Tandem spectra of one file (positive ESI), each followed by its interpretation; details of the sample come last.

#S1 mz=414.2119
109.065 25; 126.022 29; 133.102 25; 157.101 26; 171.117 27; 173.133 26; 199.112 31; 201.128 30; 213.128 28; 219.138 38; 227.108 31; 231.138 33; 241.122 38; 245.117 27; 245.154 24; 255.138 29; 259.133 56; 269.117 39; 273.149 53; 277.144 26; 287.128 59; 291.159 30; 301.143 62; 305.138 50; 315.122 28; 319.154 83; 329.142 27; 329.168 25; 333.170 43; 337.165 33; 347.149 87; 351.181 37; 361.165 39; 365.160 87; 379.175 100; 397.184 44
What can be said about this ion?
C20H32NO8+; most likely C20H28O8 as [M+NH4]+. No structure assigned. Estimated probability 0.98. Retention 7.5 min.
Peak formulas, by exact mass: 109.065 = C7H9O+; 133.102 = C10H13+; 157.101 = C12H13+; 171.117 = C13H15+; 173.133 = C13H17+; 199.112 = C14H15O+; 201.128 = C14H17O+; 213.128 = C15H17O+; 219.138 = C14H19O2+; 227.108 = C15H15O2+; 231.138 = C15H19O2+; 245.154 = C16H21O2+; 255.138 = C17H19O2+; 269.117 = C17H17O3+; 273.149 = C17H21O3+; 277.144 = C16H21O4+; 287.128 = C17H19O4+; 291.159 = C17H23O4+; 301.143 = C18H21O4+; 305.138 = C17H21O5+; 315.122 = C18H19O5+ (C2H13NO3 lost); 319.154 = C18H23O5+ (C2H9NO3 lost); 333.170 = C19H25O5+ (CH7NO3 lost); 337.165 = C18H25O6+ (C2H7NO2 lost); 347.149 = C19H23O6+ (CH9NO2 lost); 351.181 = C19H27O6+ (CH5NO2 lost); 361.165 = C20H25O6+ (2 H2O + NH3 lost); 365.160 = C19H25O7+ (CH7NO lost); 379.175 = C20H27O7+ (H2O + NH3 lost)

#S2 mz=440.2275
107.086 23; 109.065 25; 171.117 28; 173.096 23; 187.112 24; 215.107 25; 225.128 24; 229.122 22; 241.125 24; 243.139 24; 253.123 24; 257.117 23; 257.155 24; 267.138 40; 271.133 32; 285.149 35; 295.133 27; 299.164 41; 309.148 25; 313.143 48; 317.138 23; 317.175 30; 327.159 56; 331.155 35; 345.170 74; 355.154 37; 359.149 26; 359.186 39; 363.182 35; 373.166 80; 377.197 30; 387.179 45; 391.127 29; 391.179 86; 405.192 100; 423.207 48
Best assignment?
C22H34NO8+; most likely C22H30O8 as [M+NH4]+. No structure assigned. Estimated probability 0.96. Retention 7.6 min.
Peak formulas, by exact mass: 107.086 = C8H11+; 109.065 = C7H9O+; 171.117 = C13H15+; 173.096 = C12H13O+; 187.112 = C13H15O+; 215.107 = C14H15O2+; 225.128 = C16H17O+; 229.122 = C15H17O2+; 243.139 = C16H19O2+; 257.155 = C17H21O2+; 295.133 = C19H19O3+; 299.164 = C19H23O3+; 309.148 = C20H21O3+; 313.143 = C19H21O4+; 317.175 = C19H25O4+; 327.159 = C20H23O4+; 331.155 = C19H23O5+; 345.170 = C20H25O5+ (C2H9NO3 lost); 355.154 = C21H23O5+ (CH11NO3 lost); 359.149 = C20H23O6+ (C2H11NO2 lost); 359.186 = C21H27O5+ (CH7NO3 lost); 373.166 = C21H25O6+ (CH9NO2 lost); 377.197 = C21H29O6+ (CH5NO2 lost); 387.179 = C22H27O6+ (2 H2O + NH3 lost); 405.192 = C22H29O7+ (H2O + NH3 lost)

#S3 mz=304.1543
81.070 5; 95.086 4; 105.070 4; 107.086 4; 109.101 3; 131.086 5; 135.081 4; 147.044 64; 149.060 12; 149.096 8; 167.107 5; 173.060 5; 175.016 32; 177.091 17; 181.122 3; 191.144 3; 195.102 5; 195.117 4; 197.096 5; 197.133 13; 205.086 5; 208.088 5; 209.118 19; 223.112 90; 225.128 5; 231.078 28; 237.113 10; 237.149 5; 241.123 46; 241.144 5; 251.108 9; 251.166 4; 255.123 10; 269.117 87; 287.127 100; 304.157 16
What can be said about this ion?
C17H22NO4+; most likely C17H18O4 as [M+NH4]+. No structure assigned. Estimated probability 0.90. Retention 7.6 min.
Peak formulas, by exact mass: 81.070 = C6H9+; 95.086 = C7H11+; 131.086 = C10H11+; 147.044 = C9H7O2+; 149.060 = C9H9O2+; 149.096 = C10H13O+; 167.107 = C10H15O2+; 173.060 = C11H9O2+; 177.091 = C11H13O2+; 195.102 = C11H15O3+; 195.117 = C15H15+; 197.096 = C14H13O+; 197.133 = C15H17+; 205.086 = C12H13O3+ (C5H9NO lost); 209.118 = C12H17O3+ (C5H5NO lost); 223.112 = C16H15O+ (CH7NO3 lost); 225.128 = C16H17O+ (CH5NO3 lost); 237.113 = C13H17O4+ (C4H5N lost); 237.149 = C14H21O3+ (C3HNO lost); 241.123 = C16H17O2+ (CH5NO2 lost); 251.108 = C17H15O2+ (2 H2O + NH3 lost); 269.117 = C17H17O3+ (H2O + NH3 lost); 287.127 = C17H19O4+ (NH3 lost); 304.157 = C17H22NO4+ precursor

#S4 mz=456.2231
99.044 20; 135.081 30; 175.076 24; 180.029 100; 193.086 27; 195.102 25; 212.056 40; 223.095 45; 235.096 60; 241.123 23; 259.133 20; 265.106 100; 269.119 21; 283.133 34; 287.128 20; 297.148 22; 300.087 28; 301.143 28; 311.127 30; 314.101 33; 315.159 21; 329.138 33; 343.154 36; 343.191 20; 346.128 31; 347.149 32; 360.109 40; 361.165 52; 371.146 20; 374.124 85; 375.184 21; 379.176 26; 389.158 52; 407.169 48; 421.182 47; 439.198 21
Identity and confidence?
The ion is C22H34NO9+. Estimated probability 0.99. Retention 7.6 min.
Peak formulas, by exact mass: 99.044 = C5H7O2+; 135.081 = C9H11O+; 175.076 = C11H11O2+; 180.029 = C8H6NO4+; 193.086 = C11H13O3+; 195.102 = C11H15O3+; 212.056 = C9H10NO5+; 235.096 = C13H15O4+; 241.123 = C16H17O2+; 259.133 = C16H19O3+; 265.106 = C14H17O5+; 297.148 = C19H21O3+; 311.127 = C19H19O4+; 314.101 = C14H18O8+•; 315.159 = C19H23O4+; 329.138 = C19H21O5+; 343.154 = C20H23O5+; 343.191 = C21H27O4+; 347.149 = C19H23O6+; 361.165 = C20H25O6+ (C2H9NO3 lost); 379.176 = C20H27O7+ (C2H7NO2 lost); 439.198 = C22H31O9+ (NH3 lost)

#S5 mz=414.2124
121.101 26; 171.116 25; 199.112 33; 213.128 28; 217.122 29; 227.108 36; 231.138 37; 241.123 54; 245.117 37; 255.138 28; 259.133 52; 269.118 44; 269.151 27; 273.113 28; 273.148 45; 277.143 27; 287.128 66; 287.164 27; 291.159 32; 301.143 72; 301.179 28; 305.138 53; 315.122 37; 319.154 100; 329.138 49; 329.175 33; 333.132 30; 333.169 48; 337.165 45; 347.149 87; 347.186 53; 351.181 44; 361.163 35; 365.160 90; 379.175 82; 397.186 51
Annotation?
C20H32NO8+; most likely C20H28O8 as [M+NH4]+. No structure assigned. Estimated probability 0.99. Retention 7.6 min.
Peak formulas, by exact mass: 121.101 = C9H13+; 171.116 = C13H15+; 199.112 = C14H15O+; 213.128 = C15H17O+; 217.122 = C14H17O2+; 227.108 = C15H15O2+; 231.138 = C15H19O2+; 255.138 = C17H19O2+; 269.118 = C17H17O3+; 273.148 = C17H21O3+; 277.143 = C16H21O4+; 287.128 = C17H19O4+; 287.164 = C18H23O3+; 291.159 = C17H23O4+; 301.143 = C18H21O4+; 301.179 = C19H25O3+; 305.138 = C17H21O5+; 315.122 = C18H19O5+ (C2H13NO3 lost); 319.154 = C18H23O5+ (C2H9NO3 lost); 329.138 = C19H21O5+ (CH11NO3 lost); 333.169 = C19H25O5+ (CH7NO3 lost); 337.165 = C18H25O6+ (C2H7NO2 lost); 347.149 = C19H23O6+ (CH9NO2 lost); 351.181 = C19H27O6+ (CH5NO2 lost); 365.160 = C19H25O7+ (CH7NO lost); 379.175 = C20H27O7+ (H2O + NH3 lost); 397.186 = C20H29O8+ (NH3 lost)

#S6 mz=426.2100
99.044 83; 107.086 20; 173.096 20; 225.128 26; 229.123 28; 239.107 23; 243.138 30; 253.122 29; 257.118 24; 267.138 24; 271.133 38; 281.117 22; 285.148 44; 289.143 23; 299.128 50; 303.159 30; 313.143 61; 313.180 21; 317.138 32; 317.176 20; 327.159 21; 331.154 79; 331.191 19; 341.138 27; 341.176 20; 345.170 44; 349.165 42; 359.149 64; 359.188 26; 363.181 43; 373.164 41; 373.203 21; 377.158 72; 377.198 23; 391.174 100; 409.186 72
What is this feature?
C21H32NO8+; most likely C21H28O8 as [M+NH4]+. No structure assigned. Estimated probability 0.94. Retention 7.5 min.
Peak formulas, by exact mass: 99.044 = C5H7O2+; 107.086 = C8H11+; 173.096 = C12H13O+; 225.128 = C16H17O+; 229.123 = C15H17O2+; 243.138 = C16H19O2+; 267.138 = C18H19O2+; 281.117 = C18H17O3+; 285.148 = C18H21O3+; 289.143 = C17H21O4+; 299.128 = C18H19O4+; 303.159 = C18H23O4+; 313.143 = C19H21O4+; 313.180 = C20H25O3+; 317.138 = C18H21O5+; 317.176 = C19H25O4+; 327.159 = C20H23O4+ (CH9NO4 lost); 331.154 = C19H23O5+ (C2H9NO3 lost); 331.191 = C20H27O4+ (CH5NO4 lost); 341.138 = C20H21O5+ (CH11NO3 lost); 345.170 = C20H25O5+ (CH7NO3 lost); 349.165 = C19H25O6+ (C2H7NO2 lost); 359.149 = C20H23O6+ (CH9NO2 lost); 363.181 = C20H27O6+ (CH5NO2 lost); 373.164 = C21H25O6+ (2 H2O + NH3 lost); 391.174 = C21H27O7+ (H2O + NH3 lost); 409.186 = C21H29O8+ (NH3 lost)

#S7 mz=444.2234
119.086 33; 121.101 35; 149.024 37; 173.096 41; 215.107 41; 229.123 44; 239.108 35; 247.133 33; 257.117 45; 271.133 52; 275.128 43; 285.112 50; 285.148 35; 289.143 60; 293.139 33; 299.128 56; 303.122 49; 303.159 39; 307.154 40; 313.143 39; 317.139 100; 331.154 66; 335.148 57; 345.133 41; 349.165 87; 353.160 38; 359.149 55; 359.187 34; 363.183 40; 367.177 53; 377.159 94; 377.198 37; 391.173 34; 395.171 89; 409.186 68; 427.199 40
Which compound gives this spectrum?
C21H34NO9+; most likely C21H30O9 as [M+NH4]+. No structure assigned. Estimated probability 0.91. Retention 7.7 min.
Peak formulas, by exact mass: 119.086 = C9H11+; 121.101 = C9H13+; 149.024 = C8H5O3+; 173.096 = C12H13O+; 215.107 = C14H15O2+; 229.123 = C15H17O2+; 247.133 = C15H19O3+; 285.148 = C18H21O3+; 293.139 = C16H21O5+; 299.128 = C18H19O4+; 303.159 = C18H23O4+; 307.154 = C17H23O5+; 313.143 = C19H21O4+; 317.139 = C18H21O5+; 331.154 = C19H23O5+; 335.148 = C18H23O6+; 345.133 = C19H21O6+ (C2H13NO3 lost); 349.165 = C19H25O6+ (C2H9NO3 lost); 353.160 = C18H25O7+ (C3H9NO2 lost); 359.149 = C20H23O6+ (CH11NO3 lost); 367.177 = C19H27O7+ (C2H7NO2 lost); 377.159 = C20H25O7+ (CH9NO2 lost); 395.171 = C20H27O8+ (CH7NO lost); 409.186 = C21H29O8+ (H2O + NH3 lost)

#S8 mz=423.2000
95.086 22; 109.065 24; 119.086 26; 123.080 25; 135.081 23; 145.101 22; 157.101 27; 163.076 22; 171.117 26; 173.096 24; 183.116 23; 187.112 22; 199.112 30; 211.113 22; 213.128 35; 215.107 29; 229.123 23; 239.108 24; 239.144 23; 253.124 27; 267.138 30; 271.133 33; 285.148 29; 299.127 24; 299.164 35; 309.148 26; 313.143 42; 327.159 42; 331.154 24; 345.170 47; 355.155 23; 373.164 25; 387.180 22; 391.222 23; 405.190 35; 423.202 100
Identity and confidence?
C22H31O8+; most likely C22H30O8 as [M+H]+. No structure assigned. Estimated probability 0.93. Retention 7.5 min.
Peak formulas, by exact mass: 95.086 = C7H11+; 109.065 = C7H9O+; 119.086 = C9H11+; 123.080 = C8H11O+; 135.081 = C9H11O+; 145.101 = C11H13+; 157.101 = C12H13+; 163.076 = C10H11O2+; 171.117 = C13H15+; 173.096 = C12H13O+; 183.116 = C14H15+; 187.112 = C13H15O+; 199.112 = C14H15O+; 213.128 = C15H17O+; 215.107 = C14H15O2+; 229.123 = C15H17O2+; 271.133 = C17H19O3+; 285.148 = C18H21O3+; 299.164 = C19H23O3+; 309.148 = C20H21O3+; 313.143 = C19H21O4+; 327.159 = C20H23O4+ (C2H8O4 lost); 331.154 = C19H23O5+ (C3H8O3 lost); 345.170 = C20H25O5+ (C2H6O3 lost); 355.155 = C21H23O5+ (CH8O3 lost); 373.164 = C21H25O6+ (CH6O2 lost); 387.180 = C22H27O6+ (2 H2O lost); 405.190 = C22H29O7+ (H2O lost); 423.202 = C22H31O8+ precursor

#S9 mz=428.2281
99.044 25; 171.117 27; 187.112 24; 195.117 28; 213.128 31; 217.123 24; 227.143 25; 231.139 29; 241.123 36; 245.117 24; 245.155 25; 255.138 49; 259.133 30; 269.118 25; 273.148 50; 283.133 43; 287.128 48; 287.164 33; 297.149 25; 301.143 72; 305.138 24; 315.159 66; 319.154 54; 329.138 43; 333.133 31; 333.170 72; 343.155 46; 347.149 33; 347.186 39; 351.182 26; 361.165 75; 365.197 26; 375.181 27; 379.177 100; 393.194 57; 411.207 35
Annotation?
C21H34NO8+; most likely C21H30O8 as [M+NH4]+. No structure assigned. Estimated probability 0.95. Retention 7.7 min.
Peak formulas, by exact mass: 99.044 = C5H7O2+; 171.117 = C13H15+; 187.112 = C13H15O+; 195.117 = C15H15+; 213.128 = C15H17O+; 217.123 = C14H17O2+; 227.143 = C16H19O+; 231.139 = C15H19O2+; 245.155 = C16H21O2+; 283.133 = C18H19O3+; 287.164 = C18H23O3+; 297.149 = C19H21O3+; 301.143 = C18H21O4+; 315.159 = C19H23O4+; 319.154 = C18H23O5+; 329.138 = C19H21O5+ (C2H13NO3 lost); 333.133 = C18H21O6+ (C3H13NO2 lost); 333.170 = C19H25O5+ (C2H9NO3 lost); 343.155 = C20H23O5+ (CH11NO3 lost); 347.149 = C19H23O6+ (C2H11NO2 lost); 347.186 = C20H27O5+ (CH7NO3 lost); 351.182 = C19H27O6+ (C2H7NO2 lost); 361.165 = C20H25O6+ (CH9NO2 lost); 365.197 = C20H29O6+ (CH5NO2 lost); 375.181 = C21H27O6+ (2 H2O + NH3 lost); 379.177 = C20H27O7+ (CH7NO lost)

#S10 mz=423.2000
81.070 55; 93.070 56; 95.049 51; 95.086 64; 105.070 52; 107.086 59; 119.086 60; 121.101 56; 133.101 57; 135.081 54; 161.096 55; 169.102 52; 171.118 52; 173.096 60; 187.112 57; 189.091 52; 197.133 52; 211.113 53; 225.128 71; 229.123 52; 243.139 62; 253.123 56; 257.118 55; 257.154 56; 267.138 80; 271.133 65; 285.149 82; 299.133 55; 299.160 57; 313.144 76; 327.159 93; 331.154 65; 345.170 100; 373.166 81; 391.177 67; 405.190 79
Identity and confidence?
C22H31O8+; most likely C22H30O8 as [M+H]+. No structure assigned. Estimated probability 0.90. Retention 7.7 min.
Peak formulas, by exact mass: 81.070 = C6H9+; 93.070 = C7H9+; 95.049 = C6H7O+; 95.086 = C7H11+; 105.070 = C8H9+; 107.086 = C8H11+; 119.086 = C9H11+; 121.101 = C9H13+; 133.101 = C10H13+; 135.081 = C9H11O+; 161.096 = C11H13O+; 169.102 = C13H13+; 171.118 = C13H15+; 173.096 = C12H13O+; 187.112 = C13H15O+; 189.091 = C12H13O2+; 197.133 = C15H17+; 211.113 = C15H15O+; 225.128 = C16H17O+; 229.123 = C15H17O2+; 243.139 = C16H19O2+; 257.118 = C16H17O3+; 257.154 = C17H21O2+; 271.133 = C17H19O3+; 285.149 = C18H21O3+; 313.144 = C19H21O4+; 327.159 = C20H23O4+ (C2H8O4 lost); 331.154 = C19H23O5+ (C3H8O3 lost); 345.170 = C20H25O5+ (C2H6O3 lost); 373.166 = C21H25O6+ (CH6O2 lost); 405.190 = C22H29O7+ (H2O lost)

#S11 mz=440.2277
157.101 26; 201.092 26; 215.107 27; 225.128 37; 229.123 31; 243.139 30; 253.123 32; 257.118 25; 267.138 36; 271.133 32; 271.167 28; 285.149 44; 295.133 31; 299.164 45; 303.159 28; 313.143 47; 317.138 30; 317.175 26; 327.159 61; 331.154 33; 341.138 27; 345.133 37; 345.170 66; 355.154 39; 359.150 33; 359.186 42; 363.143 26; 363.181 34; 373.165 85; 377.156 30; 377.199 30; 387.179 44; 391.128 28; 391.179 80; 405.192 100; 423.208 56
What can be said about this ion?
C22H34NO8+; most likely C22H30O8 as [M+NH4]+. No structure assigned. Estimated probability 0.95. Retention 7.5 min.
Peak formulas, by exact mass: 157.101 = C12H13+; 201.092 = C13H13O2+; 215.107 = C14H15O2+; 225.128 = C16H17O+; 229.123 = C15H17O2+; 295.133 = C19H19O3+; 299.164 = C19H23O3+; 303.159 = C18H23O4+; 313.143 = C19H21O4+; 317.175 = C19H25O4+; 327.159 = C20H23O4+; 331.154 = C19H23O5+; 341.138 = C20H21O5+ (C2H13NO3 lost); 345.133 = C19H21O6+ (C3H13NO2 lost); 345.170 = C20H25O5+ (C2H9NO3 lost); 355.154 = C21H23O5+ (CH11NO3 lost); 359.150 = C20H23O6+ (C2H11NO2 lost); 359.186 = C21H27O5+ (CH7NO3 lost); 363.181 = C20H27O6+ (C2H7NO2 lost); 373.165 = C21H25O6+ (CH9NO2 lost); 405.192 = C22H29O7+ (H2O + NH3 lost)

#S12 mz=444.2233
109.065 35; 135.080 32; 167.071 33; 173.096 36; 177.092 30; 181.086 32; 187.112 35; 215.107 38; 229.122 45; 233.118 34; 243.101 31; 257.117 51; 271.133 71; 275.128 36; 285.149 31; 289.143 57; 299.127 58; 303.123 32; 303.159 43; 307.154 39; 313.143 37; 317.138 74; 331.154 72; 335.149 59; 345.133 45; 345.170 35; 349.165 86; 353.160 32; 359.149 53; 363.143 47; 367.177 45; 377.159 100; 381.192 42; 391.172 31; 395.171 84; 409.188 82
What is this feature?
C21H34NO9+; most likely C21H30O9 as [M+NH4]+. No structure assigned. Estimated probability 0.94. Retention 7.6 min.
Peak formulas, by exact mass: 109.065 = C7H9O+; 135.080 = C9H11O+; 167.071 = C9H11O3+; 173.096 = C12H13O+; 177.092 = C11H13O2+; 181.086 = C10H13O3+; 187.112 = C13H15O+; 215.107 = C14H15O2+; 229.122 = C15H17O2+; 233.118 = C14H17O3+; 243.101 = C15H15O3+; 285.149 = C18H21O3+; 299.127 = C18H19O4+; 303.159 = C18H23O4+; 307.154 = C17H23O5+; 313.143 = C19H21O4+; 317.138 = C18H21O5+; 331.154 = C19H23O5+; 335.149 = C18H23O6+; 345.133 = C19H21O6+ (C2H13NO3 lost); 345.170 = C20H25O5+ (CH9NO4 lost); 349.165 = C19H25O6+ (C2H9NO3 lost); 353.160 = C18H25O7+ (C3H9NO2 lost); 359.149 = C20H23O6+ (CH11NO3 lost); 363.143 = C19H23O7+ (C2H11NO2 lost); 367.177 = C19H27O7+ (C2H7NO2 lost); 377.159 = C20H25O7+ (CH9NO2 lost); 381.192 = C20H29O7+ (CH5NO2 lost); 395.171 = C20H27O8+ (CH7NO lost); 409.188 = C21H29O8+ (H2O + NH3 lost)

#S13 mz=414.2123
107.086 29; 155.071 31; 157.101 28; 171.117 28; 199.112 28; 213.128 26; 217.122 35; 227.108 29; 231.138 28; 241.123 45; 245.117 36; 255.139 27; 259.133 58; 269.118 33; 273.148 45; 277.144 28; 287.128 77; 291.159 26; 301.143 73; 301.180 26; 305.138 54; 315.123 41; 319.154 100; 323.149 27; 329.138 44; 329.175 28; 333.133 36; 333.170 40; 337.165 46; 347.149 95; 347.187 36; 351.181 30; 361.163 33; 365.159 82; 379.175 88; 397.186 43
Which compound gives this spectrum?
C20H32NO8+; most likely C20H28O8 as [M+NH4]+. No structure assigned. Estimated probability 0.98. Retention 7.7 min.
Peak formulas, by exact mass: 107.086 = C8H11+; 155.071 = C8H11O3+; 157.101 = C12H13+; 171.117 = C13H15+; 199.112 = C14H15O+; 213.128 = C15H17O+; 217.122 = C14H17O2+; 231.138 = C15H19O2+; 255.139 = C17H19O2+; 269.118 = C17H17O3+; 273.148 = C17H21O3+; 277.144 = C16H21O4+; 287.128 = C17H19O4+; 291.159 = C17H23O4+; 301.143 = C18H21O4+; 301.180 = C19H25O3+; 305.138 = C17H21O5+; 315.123 = C18H19O5+ (C2H13NO3 lost); 319.154 = C18H23O5+ (C2H9NO3 lost); 323.149 = C17H23O6+ (C3H9NO2 lost); 329.138 = C19H21O5+ (CH11NO3 lost); 333.133 = C18H21O6+ (C2H11NO2 lost); 333.170 = C19H25O5+ (CH7NO3 lost); 337.165 = C18H25O6+ (C2H7NO2 lost); 347.149 = C19H23O6+ (CH9NO2 lost); 351.181 = C19H27O6+ (CH5NO2 lost); 365.159 = C19H25O7+ (CH7NO lost); 379.175 = C20H27O7+ (H2O + NH3 lost); 397.186 = C20H29O8+ (NH3 lost)

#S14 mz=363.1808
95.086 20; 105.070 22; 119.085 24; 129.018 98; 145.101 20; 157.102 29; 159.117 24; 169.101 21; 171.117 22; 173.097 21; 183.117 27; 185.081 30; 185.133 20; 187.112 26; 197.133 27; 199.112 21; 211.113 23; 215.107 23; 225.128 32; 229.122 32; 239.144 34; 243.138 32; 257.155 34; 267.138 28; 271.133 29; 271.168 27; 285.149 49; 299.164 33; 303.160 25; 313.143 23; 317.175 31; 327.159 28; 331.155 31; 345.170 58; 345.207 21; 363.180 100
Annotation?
The ion is C20H27O6+. Estimated probability 1.00. Retention 7.7 min.
Peak formulas, by exact mass: 95.086 = C7H11+; 105.070 = C8H9+; 119.085 = C9H11+; 129.018 = C5H5O4+; 145.101 = C11H13+; 157.102 = C12H13+; 159.117 = C12H15+; 169.101 = C13H13+; 171.117 = C13H15+; 173.097 = C12H13O+; 183.117 = C14H15+; 185.081 = C9H13O4+; 185.133 = C14H17+; 187.112 = C13H15O+; 197.133 = C15H17+; 199.112 = C14H15O+; 211.113 = C15H15O+; 215.107 = C14H15O2+; 225.128 = C16H17O+; 229.122 = C15H17O2+; 239.144 = C17H19O+; 243.138 = C16H19O2+; 257.155 = C17H21O2+; 267.138 = C18H19O2+ (C2H8O4 lost); 271.133 = C17H19O3+ (C3H8O3 lost); 285.149 = C18H21O3+ (C2H6O3 lost); 299.164 = C19H23O3+ (CH2O2 + H2O lost); 303.160 = C18H23O4+ (C2H4O2 lost); 313.143 = C19H21O4+ (CH6O2 lost); 317.175 = C19H25O4+ (CH2O2 lost); 327.159 = C20H23O4+ (2 H2O lost); 331.155 = C19H23O5+ (CH4O lost); 345.170 = C20H25O5+ (H2O lost); 363.180 = C20H27O6+ precursor

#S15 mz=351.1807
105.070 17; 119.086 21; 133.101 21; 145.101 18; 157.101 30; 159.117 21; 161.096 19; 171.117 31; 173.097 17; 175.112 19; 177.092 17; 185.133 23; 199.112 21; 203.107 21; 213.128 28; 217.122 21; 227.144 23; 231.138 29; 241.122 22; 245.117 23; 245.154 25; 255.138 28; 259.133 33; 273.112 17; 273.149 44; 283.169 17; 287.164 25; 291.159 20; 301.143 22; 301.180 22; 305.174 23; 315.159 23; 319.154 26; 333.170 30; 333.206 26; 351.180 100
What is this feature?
The ion is C19H27O6+. Estimated probability 1.00. Retention 7.7 min.
Peak formulas, by exact mass: 105.070 = C8H9+; 119.086 = C9H11+; 133.101 = C10H13+; 145.101 = C11H13+; 157.101 = C12H13+; 159.117 = C12H15+; 161.096 = C11H13O+; 171.117 = C13H15+; 173.097 = C12H13O+; 175.112 = C12H15O+; 177.092 = C11H13O2+; 185.133 = C14H17+; 199.112 = C14H15O+; 203.107 = C13H15O2+; 213.128 = C15H17O+; 217.122 = C14H17O2+; 227.144 = C16H19O+; 231.138 = C15H19O2+; 241.122 = C16H17O2+; 245.117 = C15H17O3+; 245.154 = C16H21O2+; 255.138 = C17H19O2+ (C2H8O4 lost); 259.133 = C16H19O3+ (C3H8O3 lost); 273.112 = C16H17O4+ (C3H10O2 lost); 273.149 = C17H21O3+ (C2H6O3 lost); 287.164 = C18H23O3+ (CH2O2 + H2O lost); 291.159 = C17H23O4+ (C2H4O2 lost); 301.143 = C18H21O4+ (CH6O2 lost); 305.174 = C18H25O4+ (CH2O2 lost); 315.159 = C19H23O4+ (2 H2O lost); 319.154 = C18H23O5+ (CH4O lost); 333.170 = C19H25O5+ (H2O lost); 351.180 = C19H27O6+ precursor

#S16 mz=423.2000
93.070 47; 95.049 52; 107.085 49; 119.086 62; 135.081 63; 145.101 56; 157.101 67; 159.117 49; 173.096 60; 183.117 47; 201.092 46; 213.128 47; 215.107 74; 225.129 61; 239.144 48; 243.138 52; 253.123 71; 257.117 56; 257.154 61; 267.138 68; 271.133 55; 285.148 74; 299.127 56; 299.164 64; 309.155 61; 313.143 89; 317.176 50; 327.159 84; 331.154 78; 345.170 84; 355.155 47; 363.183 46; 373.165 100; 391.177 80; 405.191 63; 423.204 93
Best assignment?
C22H31O8+; most likely C22H30O8 as [M+H]+. No structure assigned. Estimated probability 0.90. Retention 7.6 min.
Peak formulas, by exact mass: 93.070 = C7H9+; 95.049 = C6H7O+; 107.085 = C8H11+; 119.086 = C9H11+; 135.081 = C9H11O+; 145.101 = C11H13+; 157.101 = C12H13+; 159.117 = C12H15+; 173.096 = C12H13O+; 183.117 = C14H15+; 201.092 = C13H13O2+; 213.128 = C15H17O+; 215.107 = C14H15O2+; 239.144 = C17H19O+; 243.138 = C16H19O2+; 257.117 = C16H17O3+; 257.154 = C17H21O2+; 271.133 = C17H19O3+; 285.148 = C18H21O3+; 299.164 = C19H23O3+; 309.155 = C13H25O8+; 313.143 = C19H21O4+; 317.176 = C19H25O4+; 327.159 = C20H23O4+ (C2H8O4 lost); 331.154 = C19H23O5+ (C3H8O3 lost); 345.170 = C20H25O5+ (C2H6O3 lost); 355.155 = C21H23O5+ (CH8O3 lost); 373.165 = C21H25O6+ (CH6O2 lost); 391.177 = C21H27O7+ (CH4O lost); 405.191 = C22H29O7+ (H2O lost); 423.204 = C22H31O8+ precursor

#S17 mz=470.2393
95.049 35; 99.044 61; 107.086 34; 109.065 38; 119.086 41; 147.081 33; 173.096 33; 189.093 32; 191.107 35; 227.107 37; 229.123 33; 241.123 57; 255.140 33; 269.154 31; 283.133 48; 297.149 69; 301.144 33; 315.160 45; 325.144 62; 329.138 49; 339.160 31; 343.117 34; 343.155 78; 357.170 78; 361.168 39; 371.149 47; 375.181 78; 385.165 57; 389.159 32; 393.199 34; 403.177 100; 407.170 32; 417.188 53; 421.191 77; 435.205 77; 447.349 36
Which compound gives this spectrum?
The ion is C23H36NO9+. Estimated probability 1.00. Retention 7.7 min.
Peak formulas, by exact mass: 95.049 = C6H7O+; 99.044 = C5H7O2+; 107.086 = C8H11+; 109.065 = C7H9O+; 119.086 = C9H11+; 147.081 = C10H11O+; 173.096 = C12H13O+; 191.107 = C12H15O2+; 227.107 = C15H15O2+; 229.123 = C15H17O2+; 241.123 = C16H17O2+; 325.144 = C20H21O4+; 339.160 = C21H23O4+; 343.155 = C20H23O5+; 357.170 = C21H25O5+; 371.149 = C21H23O6+ (C2H13NO3 lost); 375.181 = C21H27O6+ (C2H9NO3 lost); 385.165 = C22H25O6+ (CH11NO3 lost); 389.159 = C21H25O7+ (C2H11NO2 lost); 403.177 = C22H27O7+ (CH9NO2 lost); 407.170 = C21H27O8+ (C2H9NO lost)

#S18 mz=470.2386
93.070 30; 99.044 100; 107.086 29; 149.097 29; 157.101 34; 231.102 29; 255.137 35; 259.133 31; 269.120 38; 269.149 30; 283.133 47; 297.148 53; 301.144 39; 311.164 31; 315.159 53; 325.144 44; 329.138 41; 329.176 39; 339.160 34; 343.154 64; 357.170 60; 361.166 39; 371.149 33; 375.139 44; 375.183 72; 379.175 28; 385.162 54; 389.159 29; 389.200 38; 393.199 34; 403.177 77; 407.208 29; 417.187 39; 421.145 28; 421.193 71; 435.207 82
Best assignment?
The ion is C23H36NO9+. Estimated probability 1.00. Retention 7.5 min.
Peak formulas, by exact mass: 93.070 = C7H9+; 99.044 = C5H7O2+; 107.086 = C8H11+; 149.097 = C10H13O+; 157.101 = C12H13+; 231.102 = C14H15O3+; 255.137 = C17H19O2+; 259.133 = C16H19O3+; 311.164 = C20H23O3+; 325.144 = C20H21O4+; 329.176 = C20H25O4+; 339.160 = C21H23O4+; 343.154 = C20H23O5+; 357.170 = C21H25O5+; 361.166 = C20H25O6+; 371.149 = C21H23O6+ (C2H13NO3 lost); 379.175 = C20H27O7+ (C3H9NO2 lost); 389.159 = C21H25O7+ (C2H11NO2 lost); 407.208 = C22H31O7+ (CH5NO2 lost)

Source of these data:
Species named by the depositors: Coral reef
Sample: material: seawater exudate (dissolved organic matter); setting: coral reef, Mo'orea (mesocosm incubation)
Project: IIN - Coral Reef Metabolites Moorea
Accession: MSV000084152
